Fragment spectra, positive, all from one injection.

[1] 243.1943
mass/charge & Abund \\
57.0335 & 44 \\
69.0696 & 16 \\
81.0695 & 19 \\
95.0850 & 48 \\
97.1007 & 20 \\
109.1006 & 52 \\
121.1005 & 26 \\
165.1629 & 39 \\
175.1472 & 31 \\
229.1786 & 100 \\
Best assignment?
Composition C14H27O3+; not identified further. tR 9.7 min.
Annotated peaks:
- 229.1786: C13H25O3+ (loss of CH2)
- 175.1472: C13H19+ (loss of CH8O3)
- 165.1629: C12H21+ (loss of C2H6O3)
- 121.1005: C9H13+
- 109.1006: C8H13+
- 97.1007: C7H13+
- 95.0850: C7H11+
- 81.0695: C6H9+
- 69.0696: C5H9+
- 57.0335: C3H5O+

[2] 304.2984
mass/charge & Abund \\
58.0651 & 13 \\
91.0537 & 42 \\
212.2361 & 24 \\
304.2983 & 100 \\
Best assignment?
[M]+ of C21H38N: Benzododecinium, CCCCCCCCCCCC[N+](C)(C)Cc1ccccc1, or an isomer much like it. Class: Benzene and substituted derivatives. tR 9.8 min.
Annotated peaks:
- 304.2983: C21H38N+ (precursor)
- 212.2361: C14H30N+ (loss of C7H8)
- 91.0537: C7H7+
- 58.0651: C3H8N+
Ranked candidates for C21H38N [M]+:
- Benzododecinium, CCCCCCCCCCCC[N+](C)(C)Cc1ccccc1 97%
- not listed 3%

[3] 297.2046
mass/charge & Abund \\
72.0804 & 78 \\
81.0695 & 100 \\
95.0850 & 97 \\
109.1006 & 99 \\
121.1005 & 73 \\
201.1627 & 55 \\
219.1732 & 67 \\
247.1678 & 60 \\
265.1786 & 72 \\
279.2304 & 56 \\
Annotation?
Composition C17H29O4+; not identified further. tR 9.8 min.
Annotated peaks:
- 265.1786: C16H25O3+ (loss of CH4O)
- 247.1678: C16H23O2+ (loss of CH6O2)
- 219.1732: C15H23O+ (loss of C2H6O3)
- 201.1627: C15H21+ (loss of C2H8O4)
- 121.1005: C9H13+
- 109.1006: C8H13+
- 95.0850: C7H11+
- 81.0695: C6H9+

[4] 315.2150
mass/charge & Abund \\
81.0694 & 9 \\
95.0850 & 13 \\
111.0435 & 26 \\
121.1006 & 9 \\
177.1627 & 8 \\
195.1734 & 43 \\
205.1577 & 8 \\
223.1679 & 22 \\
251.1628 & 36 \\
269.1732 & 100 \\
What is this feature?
Ion C17H31O5+, likely [M+H]+ of C17H30O5; structure open. tR 9.8 min.
Annotated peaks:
- 269.1732: C15H25O4+ (loss of C2H6O)
- 251.1628: C15H23O3+ (loss of C2H8O2)
- 223.1679: C14H23O2+ (loss of C3H8O3)
- 205.1577: C14H21O+
- 195.1734: C13H23O+
- 177.1627: C13H21+
- 121.1006: C9H13+
- 111.0435: C6H7O2+
- 95.0850: C7H11+
- 81.0694: C6H9+

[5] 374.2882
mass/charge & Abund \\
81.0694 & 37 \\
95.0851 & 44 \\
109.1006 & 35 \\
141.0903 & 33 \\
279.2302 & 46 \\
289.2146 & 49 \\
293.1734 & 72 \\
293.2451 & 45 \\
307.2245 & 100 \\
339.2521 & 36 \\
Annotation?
Ion C20H40NO5+, likely [M+NH4]+ of C20H36O5; structure open. tR 9.8 min.
Annotated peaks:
- 339.2521: C20H35O4+ (loss of H2O + NH3)
- 307.2245: C19H31O3+ (loss of CH9NO2)
- 293.2451: C19H33O2+ (loss of CH7NO3)
- 289.2146: C19H29O2+ (loss of CH11NO3)
- 279.2302: C18H31O2+ (loss of C2H9NO3)
- 141.0903: C8H13O2+
- 109.1006: C8H13+
- 95.0851: C7H11+
- 81.0694: C6H9+

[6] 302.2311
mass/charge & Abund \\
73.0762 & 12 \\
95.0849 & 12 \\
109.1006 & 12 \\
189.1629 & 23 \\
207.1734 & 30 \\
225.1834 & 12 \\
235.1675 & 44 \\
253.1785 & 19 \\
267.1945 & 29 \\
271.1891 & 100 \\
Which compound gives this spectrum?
Composition C16H32NO4+; not identified further. tR 9.8 min.
Annotated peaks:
- 271.1891: C15H27O4+ (loss of CH5N)
- 267.1945: C16H27O3+ (loss of H2O + NH3)
- 253.1785: C15H25O3+ (loss of CH7NO)
- 235.1675: C15H23O2+ (loss of CH9NO2)
- 225.1834: C14H25O2+ (loss of C2H7NO2)
- 207.1734: C14H23O+ (loss of C2H9NO3)
- 189.1629: C14H21+
- 109.1006: C8H13+
- 95.0849: C7H11+

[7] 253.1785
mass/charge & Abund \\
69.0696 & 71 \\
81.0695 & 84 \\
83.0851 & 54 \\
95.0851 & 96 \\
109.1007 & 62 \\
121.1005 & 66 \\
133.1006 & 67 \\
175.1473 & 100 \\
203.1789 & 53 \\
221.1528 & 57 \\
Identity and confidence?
Composition C15H25O3+; not identified further. May be an in-source fragment of scan 6. tR 9.8 min.
Annotated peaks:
- 221.1528: C14H21O2+ (loss of CH4O)
- 175.1473: C13H19+ (loss of C2H6O3)
- 133.1006: C10H13+
- 121.1005: C9H13+
- 109.1007: C8H13+
- 95.0851: C7H11+
- 83.0851: C6H11+
- 81.0695: C6H9+
- 69.0696: C5H9+

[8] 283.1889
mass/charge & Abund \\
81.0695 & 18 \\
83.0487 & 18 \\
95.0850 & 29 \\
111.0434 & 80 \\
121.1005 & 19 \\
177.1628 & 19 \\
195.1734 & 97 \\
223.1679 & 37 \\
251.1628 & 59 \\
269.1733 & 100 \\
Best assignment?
Composition C16H27O4+; not identified further. tR 9.8 min.
Annotated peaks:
- 269.1733: C15H25O4+ (loss of CH2)
- 251.1628: C15H23O3+ (loss of CH4O)
- 223.1679: C14H23O2+ (loss of C2H4O2)
- 195.1734: C13H23O+ (loss of C3H4O3)
- 177.1628: C13H21+
- 121.1005: C9H13+
- 111.0434: C6H7O2+
- 95.0850: C7H11+
- 83.0487: C5H7O+
- 81.0695: C6H9+

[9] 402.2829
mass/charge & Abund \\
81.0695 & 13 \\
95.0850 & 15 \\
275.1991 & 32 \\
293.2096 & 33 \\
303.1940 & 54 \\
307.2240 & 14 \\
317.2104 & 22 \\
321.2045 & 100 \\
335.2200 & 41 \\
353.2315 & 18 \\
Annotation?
Ion C21H40NO6+, likely [M+NH4]+ of C21H36O6; structure open. tR 9.8 min.
Annotated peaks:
- 335.2200: C20H31O4+ (loss of CH9NO2)
- 321.2045: C19H29O4+ (loss of C2H11NO2)
- 317.2104: C20H29O3+ (loss of CH11NO3)
- 303.1940: C19H27O3+ (loss of C2H13NO3)
- 293.2096: C18H29O3+
- 275.1991: C18H27O2+
- 95.0850: C7H11+
- 81.0695: C6H9+

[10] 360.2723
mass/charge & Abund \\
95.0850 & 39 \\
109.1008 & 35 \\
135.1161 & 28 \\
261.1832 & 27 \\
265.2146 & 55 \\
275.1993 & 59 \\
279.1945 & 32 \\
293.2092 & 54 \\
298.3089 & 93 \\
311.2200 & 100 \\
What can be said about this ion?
Ion C19H38NO5+, likely [M+NH4]+ of C19H34O5; structure open. tR 9.8 min.
Annotated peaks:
- 311.2200: C18H31O4+ (loss of CH7NO)
- 293.2092: C18H29O3+ (loss of CH9NO2)
- 279.1945: C17H27O3+ (loss of C2H11NO2)
- 275.1993: C18H27O2+ (loss of CH11NO3)
- 265.2146: C17H29O2+ (loss of C2H9NO3)
- 261.1832: C17H25O2+ (loss of C2H13NO3)
- 135.1161: C10H15+
- 109.1008: C8H13+
- 95.0850: C7H11+

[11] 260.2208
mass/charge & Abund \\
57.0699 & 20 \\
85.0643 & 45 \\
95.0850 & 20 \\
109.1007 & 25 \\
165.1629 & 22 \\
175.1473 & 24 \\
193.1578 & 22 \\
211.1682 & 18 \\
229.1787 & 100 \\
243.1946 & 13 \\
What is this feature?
Composition C14H30NO3+; not identified further. Class: Fatty Acyls. tR 9.8 min.
Annotated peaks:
- 243.1946: C14H27O3+ (loss of NH3)
- 229.1787: C13H25O3+ (loss of CH5N)
- 211.1682: C13H23O2+ (loss of CH7NO)
- 193.1578: C13H21O+ (loss of CH9NO2)
- 175.1473: C13H19+ (loss of CH11NO3)
- 165.1629: C12H21+ (loss of C2H9NO3)
- 109.1007: C8H13+
- 95.0850: C7H11+
- 85.0643: C5H9O+
- 57.0699: C4H9+

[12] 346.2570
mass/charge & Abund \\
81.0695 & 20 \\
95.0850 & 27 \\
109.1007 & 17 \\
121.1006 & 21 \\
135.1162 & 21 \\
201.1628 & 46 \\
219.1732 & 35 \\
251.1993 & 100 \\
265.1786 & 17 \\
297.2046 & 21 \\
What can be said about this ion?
Composition C18H36NO5+; not identified further. tR 9.8 min.
Annotated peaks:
- 297.2046: C17H29O4+ (loss of CH7NO)
- 265.1786: C16H25O3+ (loss of C2H11NO2)
- 251.1993: C16H27O2+ (loss of C2H9NO3)
- 219.1732: C15H23O+
- 201.1628: C15H21+
- 135.1162: C10H15+
- 121.1006: C9H13+
- 109.1007: C8H13+
- 95.0850: C7H11+
- 81.0695: C6H9+

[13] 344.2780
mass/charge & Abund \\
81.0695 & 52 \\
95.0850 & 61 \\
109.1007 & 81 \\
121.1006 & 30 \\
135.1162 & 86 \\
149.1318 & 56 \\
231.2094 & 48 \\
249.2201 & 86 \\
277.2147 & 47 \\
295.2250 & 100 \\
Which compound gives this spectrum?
Composition C19H38NO4+; not identified further. tR 9.8 min.
Annotated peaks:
- 295.2250: C18H31O3+ (loss of CH7NO)
- 277.2147: C18H29O2+ (loss of CH9NO2)
- 249.2201: C17H29O+ (loss of C2H9NO3)
- 231.2094: C17H27+
- 149.1318: C11H17+
- 135.1162: C10H15+
- 121.1006: C9H13+
- 109.1007: C8H13+
- 95.0850: C7H11+
- 81.0695: C6H9+

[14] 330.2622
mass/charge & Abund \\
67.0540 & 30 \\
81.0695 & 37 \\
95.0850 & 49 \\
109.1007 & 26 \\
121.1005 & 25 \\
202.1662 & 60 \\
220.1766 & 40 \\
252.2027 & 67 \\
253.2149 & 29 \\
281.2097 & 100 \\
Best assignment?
Ion C18H36NO4+, likely [M+NH4]+ of C18H32O4; structure open. tR 9.8 min.
Annotated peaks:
- 281.2097: C17H29O3+ (loss of CH7NO)
- 253.2149: C16H29O2+ (loss of C2H7NO2)
- 121.1005: C9H13+
- 109.1007: C8H13+
- 95.0850: C7H11+
- 81.0695: C6H9+
- 67.0540: C5H7+

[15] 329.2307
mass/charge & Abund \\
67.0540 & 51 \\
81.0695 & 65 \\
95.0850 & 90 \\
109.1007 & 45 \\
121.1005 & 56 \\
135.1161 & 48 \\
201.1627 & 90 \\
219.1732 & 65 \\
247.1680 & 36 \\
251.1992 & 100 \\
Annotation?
Ion C18H33O5+, likely [M+H]+ of C18H32O5; structure open. tR 9.8 min.
Annotated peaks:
- 251.1992: C16H27O2+ (loss of C2H6O3)
- 247.1680: C16H23O2+ (loss of C2H10O3)
- 219.1732: C15H23O+
- 201.1627: C15H21+
- 135.1161: C10H15+
- 121.1005: C9H13+
- 109.1007: C8H13+
- 95.0850: C7H11+
- 81.0695: C6H9+
- 67.0540: C5H7+

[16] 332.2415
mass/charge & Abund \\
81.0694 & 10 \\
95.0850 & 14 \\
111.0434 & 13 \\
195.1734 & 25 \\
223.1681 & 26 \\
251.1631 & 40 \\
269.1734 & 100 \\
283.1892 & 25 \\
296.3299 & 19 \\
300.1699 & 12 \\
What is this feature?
Ion C17H34NO5+, likely [M+NH4]+ of C17H30O5; structure open. tR 9.8 min.
Annotated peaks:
- 283.1892: C16H27O4+ (loss of CH7NO)
- 269.1734: C15H25O4+ (loss of C2H9NO)
- 251.1631: C15H23O3+ (loss of C2H11NO2)
- 223.1681: C14H23O2+
- 195.1734: C13H23O+
- 111.0434: C6H7O2+
- 95.0850: C7H11+
- 81.0694: C6H9+

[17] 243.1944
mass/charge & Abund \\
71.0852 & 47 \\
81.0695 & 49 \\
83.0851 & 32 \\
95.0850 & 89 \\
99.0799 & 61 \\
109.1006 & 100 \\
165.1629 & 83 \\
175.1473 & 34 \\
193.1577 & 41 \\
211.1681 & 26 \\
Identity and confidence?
Composition C14H27O3+; not identified further. tR 9.8 min.
Annotated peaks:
- 211.1681: C13H23O2+ (loss of CH4O)
- 193.1577: C13H21O+ (loss of CH6O2)
- 175.1473: C13H19+ (loss of CH8O3)
- 165.1629: C12H21+ (loss of C2H6O3)
- 109.1006: C8H13+
- 99.0799: C6H11O+
- 95.0850: C7H11+
- 83.0851: C6H11+
- 81.0695: C6H9+
- 71.0852: C5H11+

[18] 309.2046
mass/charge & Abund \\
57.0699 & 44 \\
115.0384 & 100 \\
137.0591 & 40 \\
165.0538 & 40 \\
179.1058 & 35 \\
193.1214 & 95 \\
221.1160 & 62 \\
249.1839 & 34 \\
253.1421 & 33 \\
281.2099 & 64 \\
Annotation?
Composition C18H29O4+; not identified further. tR 9.8 min.
Annotated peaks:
- 281.2099: C17H29O3+ (loss of CO)
- 253.1421: C14H21O4+ (loss of C4H8)
- 249.1839: C16H25O2+ (loss of C2H4O2)
- 221.1160: C13H17O3+ (loss of C5H12O)
- 193.1214: C12H17O2+
- 179.1058: C11H15O2+
- 165.0538: C9H9O3+
- 137.0591: C8H9O2+
- 115.0384: C5H7O3+
- 57.0699: C4H9+

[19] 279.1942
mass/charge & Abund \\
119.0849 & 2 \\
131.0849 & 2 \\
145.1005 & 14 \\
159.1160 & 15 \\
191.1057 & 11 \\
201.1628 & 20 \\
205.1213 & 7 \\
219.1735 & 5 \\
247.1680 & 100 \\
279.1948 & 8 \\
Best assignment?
Composition C17H27O3+; not identified further. tR 9.8 min.
Annotated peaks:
- 279.1948: C17H27O3+ (precursor)
- 247.1680: C16H23O2+ (loss of CH4O)
- 219.1735: C15H23O+ (loss of C2H4O2)
- 205.1213: C13H17O2+ (loss of C4H10O)
- 201.1628: C15H21+ (loss of C2H6O3)
- 191.1057: C12H15O2+ (loss of C5H12O)
- 159.1160: C12H15+
- 145.1005: C11H13+

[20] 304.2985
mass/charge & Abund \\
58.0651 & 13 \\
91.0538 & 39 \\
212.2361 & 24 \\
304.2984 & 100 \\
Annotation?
[M]+ of C21H38N: Benzododecinium, CCCCCCCCCCCC[N+](C)(C)Cc1ccccc1, or an isomer much like it. Class: Benzene and substituted derivatives. tR 9.8 min.
Annotated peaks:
- 304.2984: C21H38N+ (precursor)
- 212.2361: C14H30N+ (loss of C7H8)
- 91.0538: C7H7+
- 58.0651: C3H8N+
Ranked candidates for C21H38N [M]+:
- Benzododecinium, CCCCCCCCCCCC[N+](C)(C)Cc1ccccc1 97%
- not listed 3%

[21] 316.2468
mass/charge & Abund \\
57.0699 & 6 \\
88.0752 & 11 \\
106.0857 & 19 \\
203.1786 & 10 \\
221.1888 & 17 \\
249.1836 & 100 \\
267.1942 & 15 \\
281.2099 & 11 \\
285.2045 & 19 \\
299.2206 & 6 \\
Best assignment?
Composition C17H34NO4+; not identified further. tR 9.8 min.
Annotated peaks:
- 299.2206: C17H31O4+ (loss of NH3)
- 285.2045: C16H29O4+ (loss of CH5N)
- 281.2099: C17H29O3+ (loss of H2O + NH3)
- 267.1942: C16H27O3+ (loss of CH7NO)
- 249.1836: C16H25O2+ (loss of CH9NO2)
- 221.1888: C15H25O+ (loss of C2H9NO3)
- 203.1786: C15H23+
- 57.0699: C4H9+

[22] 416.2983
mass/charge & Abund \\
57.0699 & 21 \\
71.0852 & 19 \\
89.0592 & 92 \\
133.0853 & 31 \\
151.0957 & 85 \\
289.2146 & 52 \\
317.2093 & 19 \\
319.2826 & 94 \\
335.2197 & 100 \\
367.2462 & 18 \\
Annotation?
Ion C22H42NO6+, likely [M+NH4]+ of C22H38O6; structure open. tR 9.9 min.
Annotated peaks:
- 367.2462: C21H35O5+ (loss of CH7NO)
- 335.2197: C20H31O4+ (loss of C2H11NO2)
- 319.2826: C18H39O4+ (loss of C4H3NO2)
- 317.2093: C20H29O3+ (loss of C2H13NO3)
- 289.2146: C19H29O2+
- 151.0957: C6H15O4+
- 71.0852: C5H11+
- 57.0699: C4H9+

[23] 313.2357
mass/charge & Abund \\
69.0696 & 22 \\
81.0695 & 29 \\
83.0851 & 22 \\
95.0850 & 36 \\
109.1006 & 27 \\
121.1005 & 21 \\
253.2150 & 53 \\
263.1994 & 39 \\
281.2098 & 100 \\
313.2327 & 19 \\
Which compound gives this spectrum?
Composition C18H33O4+; not identified further. tR 9.9 min.
Annotated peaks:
- 313.2327: C18H33O4+ (precursor)
- 281.2098: C17H29O3+ (loss of CH4O)
- 263.1994: C17H27O2+ (loss of CH6O2)
- 253.2150: C16H29O2+ (loss of C2H4O2)
- 121.1005: C9H13+
- 109.1006: C8H13+
- 95.0850: C7H11+
- 83.0851: C6H11+
- 81.0695: C6H9+
- 69.0696: C5H9+

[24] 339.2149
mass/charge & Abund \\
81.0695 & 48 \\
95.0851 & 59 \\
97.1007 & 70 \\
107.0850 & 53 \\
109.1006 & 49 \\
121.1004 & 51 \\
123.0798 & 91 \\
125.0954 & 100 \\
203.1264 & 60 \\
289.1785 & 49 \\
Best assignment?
Composition C19H31O5+; not identified further. tR 9.9 min.
Annotated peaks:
- 289.1785: C18H25O3+ (loss of CH6O2)
- 203.1264: C10H19O4+
- 125.0954: C8H13O+
- 123.0798: C8H11O+
- 121.1004: C9H13+
- 109.1006: C8H13+
- 107.0850: C8H11+
- 97.1007: C7H13+
- 95.0851: C7H11+
- 81.0695: C6H9+

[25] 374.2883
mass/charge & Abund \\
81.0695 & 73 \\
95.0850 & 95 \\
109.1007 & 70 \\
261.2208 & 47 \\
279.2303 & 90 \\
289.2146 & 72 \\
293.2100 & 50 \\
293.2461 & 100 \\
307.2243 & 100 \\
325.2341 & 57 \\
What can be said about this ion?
Ion C20H40NO5+, likely [M+NH4]+ of C20H36O5; structure open. tR 9.9 min.
Annotated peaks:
- 307.2243: C19H31O3+ (loss of CH9NO2)
- 293.2461: C19H33O2+ (loss of CH7NO3)
- 293.2100: C18H29O3+ (loss of C2H11NO2)
- 289.2146: C19H29O2+ (loss of CH11NO3)
- 279.2303: C18H31O2+ (loss of C2H9NO3)
- 261.2208: C18H29O+
- 109.1007: C8H13+
- 95.0850: C7H11+
- 81.0695: C6H9+

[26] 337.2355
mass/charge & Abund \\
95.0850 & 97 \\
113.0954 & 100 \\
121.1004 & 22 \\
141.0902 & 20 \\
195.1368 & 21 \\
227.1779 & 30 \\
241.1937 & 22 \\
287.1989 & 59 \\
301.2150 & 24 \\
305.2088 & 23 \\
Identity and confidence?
Composition C20H33O4+; not identified further. tR 9.9 min.
Annotated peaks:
- 305.2088: C19H29O3+ (loss of CH4O)
- 301.2150: C20H29O2+ (loss of 2 H2O)
- 287.1989: C19H27O2+ (loss of CH6O2)
- 241.1937: C18H25+ (loss of C2H8O4)
- 227.1779: C17H23+
- 195.1368: C12H19O2+
- 141.0902: C8H13O2+
- 121.1004: C9H13+
- 113.0954: C7H13O+
- 95.0850: C7H11+

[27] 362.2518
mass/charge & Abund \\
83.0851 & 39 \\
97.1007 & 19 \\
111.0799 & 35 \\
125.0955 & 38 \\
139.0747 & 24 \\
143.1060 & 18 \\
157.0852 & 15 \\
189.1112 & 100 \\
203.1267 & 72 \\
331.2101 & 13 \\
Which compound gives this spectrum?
Composition C18H36NO6+; not identified further. Class: Fatty Acyls. tR 9.9 min.
Annotated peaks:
- 331.2101: C17H31O6+ (loss of CH5N)
- 203.1267: C10H19O4+
- 189.1112: C9H17O4+
- 157.0852: C8H13O3+
- 143.1060: C8H15O2+
- 139.0747: C8H11O2+
- 125.0955: C8H13O+
- 111.0799: C7H11O+
- 97.1007: C7H13+
- 83.0851: C6H11+

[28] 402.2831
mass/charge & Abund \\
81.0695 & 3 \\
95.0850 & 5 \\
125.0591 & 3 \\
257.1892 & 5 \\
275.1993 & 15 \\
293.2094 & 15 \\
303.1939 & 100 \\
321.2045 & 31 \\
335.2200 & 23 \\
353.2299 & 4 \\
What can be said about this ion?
Ion C21H40NO6+, likely [M+NH4]+ of C21H36O6; structure open. tR 9.9 min.
Annotated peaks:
- 353.2299: C20H33O5+ (loss of CH7NO)
- 335.2200: C20H31O4+ (loss of CH9NO2)
- 321.2045: C19H29O4+ (loss of C2H11NO2)
- 303.1939: C19H27O3+ (loss of C2H13NO3)
- 293.2094: C18H29O3+
- 275.1993: C18H27O2+
- 257.1892: C18H25O+
- 95.0850: C7H11+

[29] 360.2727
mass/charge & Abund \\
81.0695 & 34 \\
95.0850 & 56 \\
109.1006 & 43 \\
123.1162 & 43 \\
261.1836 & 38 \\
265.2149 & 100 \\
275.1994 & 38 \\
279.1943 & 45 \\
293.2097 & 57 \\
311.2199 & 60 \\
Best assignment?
Composition C19H38NO5+; not identified further. tR 9.9 min.
Annotated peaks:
- 311.2199: C18H31O4+ (loss of CH7NO)
- 293.2097: C18H29O3+ (loss of CH9NO2)
- 279.1943: C17H27O3+ (loss of C2H11NO2)
- 275.1994: C18H27O2+ (loss of CH11NO3)
- 265.2149: C17H29O2+ (loss of C2H9NO3)
- 261.1836: C17H25O2+ (loss of C2H13NO3)
- 123.1162: C9H15+
- 109.1006: C8H13+
- 95.0850: C7H11+
- 81.0695: C6H9+

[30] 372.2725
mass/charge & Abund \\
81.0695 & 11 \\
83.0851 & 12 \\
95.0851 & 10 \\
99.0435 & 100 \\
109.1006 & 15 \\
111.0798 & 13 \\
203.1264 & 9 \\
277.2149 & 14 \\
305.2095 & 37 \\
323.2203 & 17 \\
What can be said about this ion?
Ion C20H38NO5+, likely [M+NH4]+ of C20H34O5; structure open. tR 9.9 min.
Annotated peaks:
- 323.2203: C19H31O4+ (loss of CH7NO)
- 305.2095: C19H29O3+ (loss of CH9NO2)
- 277.2149: C18H29O2+ (loss of C2H9NO3)
- 203.1264: C10H19O4+
- 111.0798: C7H11O+
- 109.1006: C8H13+
- 99.0435: C5H7O2+
- 95.0851: C7H11+
- 83.0851: C6H11+
- 81.0695: C6H9+

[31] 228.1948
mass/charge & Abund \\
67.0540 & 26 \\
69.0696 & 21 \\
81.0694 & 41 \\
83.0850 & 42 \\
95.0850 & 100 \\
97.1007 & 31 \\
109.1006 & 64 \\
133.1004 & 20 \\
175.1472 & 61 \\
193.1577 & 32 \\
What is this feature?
Composition C13H26NO2+; not identified further. tR 9.9 min.
Annotated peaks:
- 193.1577: C13H21O+ (loss of H2O + NH3)
- 175.1472: C13H19+ (loss of 2 H2O + NH3)
- 133.1004: C10H13+ (loss of C3H13NO2)
- 109.1006: C8H13+
- 97.1007: C7H13+
- 95.0850: C7H11+
- 83.0850: C6H11+
- 81.0694: C6H9+
- 69.0696: C5H9+
- 67.0540: C5H7+

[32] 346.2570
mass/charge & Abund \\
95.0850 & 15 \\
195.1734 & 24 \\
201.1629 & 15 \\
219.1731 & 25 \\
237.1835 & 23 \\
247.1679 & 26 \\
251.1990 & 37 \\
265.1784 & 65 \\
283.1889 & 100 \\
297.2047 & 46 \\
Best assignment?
Composition C18H36NO5+; not identified further. tR 9.9 min.
Annotated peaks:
- 297.2047: C17H29O4+ (loss of CH7NO)
- 283.1889: C16H27O4+ (loss of C2H9NO)
- 265.1784: C16H25O3+ (loss of C2H11NO2)
- 251.1990: C16H27O2+ (loss of C2H9NO3)
- 247.1679: C16H23O2+ (loss of C2H13NO3)
- 237.1835: C15H25O2+
- 219.1731: C15H23O+
- 201.1629: C15H21+
- 195.1734: C13H23O+
- 95.0850: C7H11+

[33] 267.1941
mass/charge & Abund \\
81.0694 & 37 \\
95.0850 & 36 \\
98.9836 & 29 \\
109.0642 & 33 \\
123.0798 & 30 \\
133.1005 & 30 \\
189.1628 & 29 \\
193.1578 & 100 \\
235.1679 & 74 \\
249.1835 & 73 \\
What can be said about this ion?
Composition C16H27O3+; not identified further. May be an in-source fragment. tR 9.9 min.
Annotated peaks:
- 249.1835: C16H25O2+ (loss of H2O)
- 235.1679: C15H23O2+ (loss of CH4O)
- 193.1578: C13H21O+ (loss of C3H6O2)
- 189.1628: C14H21+ (loss of C2H6O3)
- 133.1005: C10H13+
- 123.0798: C8H11O+
- 109.0642: C7H9O+
- 95.0850: C7H11+
- 81.0694: C6H9+

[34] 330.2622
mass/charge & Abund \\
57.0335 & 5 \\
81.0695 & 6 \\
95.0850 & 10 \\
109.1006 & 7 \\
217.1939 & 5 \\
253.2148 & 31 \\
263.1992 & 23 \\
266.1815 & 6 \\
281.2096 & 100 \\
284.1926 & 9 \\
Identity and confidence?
Ion C18H36NO4+, likely [M+NH4]+ of C18H32O4; structure open. tR 9.9 min.
Annotated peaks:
- 281.2096: C17H29O3+ (loss of CH7NO)
- 263.1992: C17H27O2+ (loss of CH9NO2)
- 253.2148: C16H29O2+ (loss of C2H7NO2)
- 217.1939: C16H25+
- 109.1006: C8H13+
- 95.0850: C7H11+
- 81.0695: C6H9+
- 57.0335: C3H5O+

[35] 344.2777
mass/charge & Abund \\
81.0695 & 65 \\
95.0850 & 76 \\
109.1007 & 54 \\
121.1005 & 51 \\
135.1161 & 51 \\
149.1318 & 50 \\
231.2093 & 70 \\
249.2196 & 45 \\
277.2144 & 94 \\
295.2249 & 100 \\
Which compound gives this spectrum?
Composition C19H38NO4+; not identified further. tR 9.9 min.
Annotated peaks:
- 295.2249: C18H31O3+ (loss of CH7NO)
- 277.2144: C18H29O2+ (loss of CH9NO2)
- 249.2196: C17H29O+ (loss of C2H9NO3)
- 231.2093: C17H27+
- 149.1318: C11H17+
- 135.1161: C10H15+
- 121.1005: C9H13+
- 109.1007: C8H13+
- 95.0850: C7H11+
- 81.0695: C6H9+

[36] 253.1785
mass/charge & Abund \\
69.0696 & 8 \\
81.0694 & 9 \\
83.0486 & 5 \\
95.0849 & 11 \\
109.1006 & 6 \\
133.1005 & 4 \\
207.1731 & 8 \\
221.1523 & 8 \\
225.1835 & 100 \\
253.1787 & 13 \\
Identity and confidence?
Composition C15H25O3+; not identified further. tR 9.9 min.
Annotated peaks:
- 253.1787: C15H25O3+ (precursor)
- 225.1835: C14H25O2+ (loss of CO)
- 221.1523: C14H21O2+ (loss of CH4O)
- 207.1731: C14H23O+ (loss of CH2O2)
- 133.1005: C10H13+
- 109.1006: C8H13+
- 95.0849: C7H11+
- 83.0486: C5H7O+
- 81.0694: C6H9+
- 69.0696: C5H9+

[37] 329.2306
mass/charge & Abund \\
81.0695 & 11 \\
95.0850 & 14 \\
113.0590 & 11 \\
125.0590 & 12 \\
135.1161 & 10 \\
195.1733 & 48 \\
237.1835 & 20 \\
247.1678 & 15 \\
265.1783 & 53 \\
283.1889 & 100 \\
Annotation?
Ion C18H33O5+, likely [M+H]+ of C18H32O5; structure open. tR 9.9 min.
Annotated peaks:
- 283.1889: C16H27O4+ (loss of C2H6O)
- 265.1783: C16H25O3+ (loss of C2H8O2)
- 247.1678: C16H23O2+ (loss of C2H10O3)
- 237.1835: C15H25O2+ (loss of C3H8O3)
- 195.1733: C13H23O+
- 135.1161: C10H15+
- 125.0590: C7H9O2+
- 113.0590: C6H9O2+
- 95.0850: C7H11+
- 81.0695: C6H9+

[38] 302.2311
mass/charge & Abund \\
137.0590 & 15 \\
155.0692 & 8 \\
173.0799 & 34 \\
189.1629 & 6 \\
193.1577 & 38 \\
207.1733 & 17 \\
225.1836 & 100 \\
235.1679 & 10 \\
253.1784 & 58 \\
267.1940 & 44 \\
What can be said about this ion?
Ion C16H32NO4+, likely [M+NH4]+ of C16H28O4; structure open. tR 9.9 min.
Annotated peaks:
- 267.1940: C16H27O3+ (loss of H2O + NH3)
- 253.1784: C15H25O3+ (loss of CH7NO)
- 235.1679: C15H23O2+ (loss of CH9NO2)
- 225.1836: C14H25O2+ (loss of C2H7NO2)
- 207.1733: C14H23O+ (loss of C2H9NO3)
- 193.1577: C13H21O+
- 189.1629: C14H21+
- 173.0799: C8H13O4+
- 155.0692: C8H11O3+
- 137.0590: C8H9O2+

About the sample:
Listed for the study as a whole: environmental samples, Synechococcus
Mass spectrometer: Q Exactive Plus
Preparation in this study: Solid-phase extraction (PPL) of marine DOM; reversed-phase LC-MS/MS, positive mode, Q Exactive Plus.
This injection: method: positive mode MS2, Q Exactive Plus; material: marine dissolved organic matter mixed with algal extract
Dataset: DOM Inter-Laboratory-LCMS-2021-Lab030
Tags: DOM, Interlab study
Accession: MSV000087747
